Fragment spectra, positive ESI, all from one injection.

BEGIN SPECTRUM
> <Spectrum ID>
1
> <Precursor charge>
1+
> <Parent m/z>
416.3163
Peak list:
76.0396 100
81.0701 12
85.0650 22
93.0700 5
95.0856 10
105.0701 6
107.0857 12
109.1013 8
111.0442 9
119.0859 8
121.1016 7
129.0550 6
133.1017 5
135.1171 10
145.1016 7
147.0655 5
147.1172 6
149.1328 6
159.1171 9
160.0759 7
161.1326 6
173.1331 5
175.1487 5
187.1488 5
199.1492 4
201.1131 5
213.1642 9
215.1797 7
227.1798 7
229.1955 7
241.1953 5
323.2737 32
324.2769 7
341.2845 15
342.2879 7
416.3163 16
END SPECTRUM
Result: Fragment formulas: 323.2737 C24H35+, 76.0396 C2H6NO2+. Composition C26H42NO3+; not identified further. Likely class: Steroids and steroid derivatives. Eluted at 4.3 min.

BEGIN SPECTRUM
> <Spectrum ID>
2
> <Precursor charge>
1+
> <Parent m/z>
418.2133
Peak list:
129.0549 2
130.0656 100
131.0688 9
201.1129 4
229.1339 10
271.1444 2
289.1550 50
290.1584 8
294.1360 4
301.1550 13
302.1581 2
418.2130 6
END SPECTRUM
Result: Assigned ions: 301.1550 C17H21N2O3+, 289.1550 C16H21N2O3+, 229.1339 C14H17N2O+, 130.0656 C9H8N+. C25H28N3O3+; most likely C25H27N3O3 as [M+H]+. No structure assigned. Eluted at 4.5 min.

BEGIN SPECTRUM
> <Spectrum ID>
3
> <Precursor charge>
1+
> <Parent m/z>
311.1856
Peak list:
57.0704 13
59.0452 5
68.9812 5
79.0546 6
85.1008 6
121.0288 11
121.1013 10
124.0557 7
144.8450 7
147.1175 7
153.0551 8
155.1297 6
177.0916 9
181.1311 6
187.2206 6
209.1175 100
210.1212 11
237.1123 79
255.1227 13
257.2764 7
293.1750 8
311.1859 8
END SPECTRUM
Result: Main product ions: 255.1227 C13H19O5+, 237.1123 C13H17O4+, 209.1175 C12H17O3+, 57.0704 C4H9+. Ion formula probably C17H27O5+. Eluted at 4.6 min.

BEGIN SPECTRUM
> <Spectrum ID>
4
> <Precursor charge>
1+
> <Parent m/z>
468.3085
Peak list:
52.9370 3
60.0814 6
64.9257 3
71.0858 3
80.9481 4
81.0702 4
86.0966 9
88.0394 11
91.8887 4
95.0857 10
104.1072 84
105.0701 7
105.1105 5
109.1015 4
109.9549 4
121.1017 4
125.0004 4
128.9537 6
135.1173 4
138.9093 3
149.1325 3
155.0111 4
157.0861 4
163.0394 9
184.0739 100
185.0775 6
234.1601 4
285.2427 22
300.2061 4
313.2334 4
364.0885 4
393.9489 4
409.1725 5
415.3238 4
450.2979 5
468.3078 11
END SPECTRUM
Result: Fragments: 285.2427 C17H33O3+, 184.0739 C5H15NO4P+, 104.1072 C5H14NO+. Fragments are those of a lysophosphatidylcholine. Mass fits LPC 14:0, C22H46NO7P, as [M+H]+. Eluted at 4.8 min.

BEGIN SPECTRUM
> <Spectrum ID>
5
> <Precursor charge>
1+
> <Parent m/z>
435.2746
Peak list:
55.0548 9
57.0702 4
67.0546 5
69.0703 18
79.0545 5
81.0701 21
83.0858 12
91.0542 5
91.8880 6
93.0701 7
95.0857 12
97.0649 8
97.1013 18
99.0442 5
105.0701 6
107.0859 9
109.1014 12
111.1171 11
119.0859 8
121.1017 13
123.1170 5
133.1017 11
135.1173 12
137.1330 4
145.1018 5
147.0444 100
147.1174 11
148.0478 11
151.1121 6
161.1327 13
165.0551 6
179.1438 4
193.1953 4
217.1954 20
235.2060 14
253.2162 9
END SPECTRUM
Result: Fragment formulas: 147.0444 C9H7O2+, 81.0701 C6H9+. C25H39O6+; most likely C25H38O6 as [M+H]+. No structure assigned. Eluted at 4.9 min.

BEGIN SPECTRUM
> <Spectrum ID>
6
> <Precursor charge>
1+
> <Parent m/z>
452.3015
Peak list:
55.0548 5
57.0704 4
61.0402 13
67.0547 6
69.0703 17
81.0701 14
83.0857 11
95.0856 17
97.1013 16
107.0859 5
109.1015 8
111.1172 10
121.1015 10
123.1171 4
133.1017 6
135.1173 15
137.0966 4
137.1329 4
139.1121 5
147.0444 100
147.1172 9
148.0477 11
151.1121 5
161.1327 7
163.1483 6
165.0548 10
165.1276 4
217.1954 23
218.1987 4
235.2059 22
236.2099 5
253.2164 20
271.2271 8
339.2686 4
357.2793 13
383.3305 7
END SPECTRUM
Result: Fragments: 217.1954 C16H25+, 147.0444 C9H7O2+. C25H42NO6+; most likely C25H38O6 as [M+NH4]+. No structure assigned. Eluted at 4.9 min.

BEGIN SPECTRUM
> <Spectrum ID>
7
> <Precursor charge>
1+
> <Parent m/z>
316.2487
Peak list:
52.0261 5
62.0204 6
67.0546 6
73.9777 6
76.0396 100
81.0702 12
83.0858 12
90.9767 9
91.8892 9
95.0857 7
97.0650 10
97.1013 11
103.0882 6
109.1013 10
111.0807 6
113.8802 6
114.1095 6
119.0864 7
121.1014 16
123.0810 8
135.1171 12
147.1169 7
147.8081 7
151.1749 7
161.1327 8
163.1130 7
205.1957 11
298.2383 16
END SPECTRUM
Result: Main product ions: 298.2383 C17H32NO3+, 76.0396 C2H6NO2+. Composition C17H34NO4+; not identified further. Likely class: Carboxylic acids and derivatives. Eluted at 5.2 min.

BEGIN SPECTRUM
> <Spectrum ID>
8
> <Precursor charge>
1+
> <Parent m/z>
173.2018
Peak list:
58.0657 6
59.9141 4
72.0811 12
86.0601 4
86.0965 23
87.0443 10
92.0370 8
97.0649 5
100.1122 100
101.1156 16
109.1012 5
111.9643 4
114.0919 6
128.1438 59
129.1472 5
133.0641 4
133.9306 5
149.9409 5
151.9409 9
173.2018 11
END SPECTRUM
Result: Assigned ions: 128.1438 C8H18N+, 100.1122 C6H14N+, 86.0965 C5H12N+. C10H25N2+; most likely C10H24N2 as [M+H]+. No structure assigned. Eluted at 6.4 min.
Candidates for C10H24N2 [M+H]+, with the chance of each: 1-N,1-N,3-N-triethylbutane-1,3-diamine, CCNC(C)CCN(CC)CC: 0.14 | none of these: 0.86

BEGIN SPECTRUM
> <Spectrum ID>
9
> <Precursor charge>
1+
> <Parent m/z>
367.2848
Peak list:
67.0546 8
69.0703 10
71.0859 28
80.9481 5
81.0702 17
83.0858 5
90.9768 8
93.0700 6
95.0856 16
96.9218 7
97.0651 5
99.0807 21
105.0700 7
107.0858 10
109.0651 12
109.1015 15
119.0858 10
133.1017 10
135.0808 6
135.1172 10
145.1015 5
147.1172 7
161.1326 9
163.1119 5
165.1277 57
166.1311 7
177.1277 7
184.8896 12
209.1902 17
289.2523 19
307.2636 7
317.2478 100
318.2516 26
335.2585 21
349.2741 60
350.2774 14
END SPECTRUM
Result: Composition C22H39O4+; not identified further. Eluted at 6.5 min.

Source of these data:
Organism or sample type: Homo sapiens
Instrument: Q Exactive
Preparation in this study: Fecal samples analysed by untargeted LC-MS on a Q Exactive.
Material: feces
Clinical group: inflammatory bowel disease
Project: IBD Stool Samples Metabolomics
Tags: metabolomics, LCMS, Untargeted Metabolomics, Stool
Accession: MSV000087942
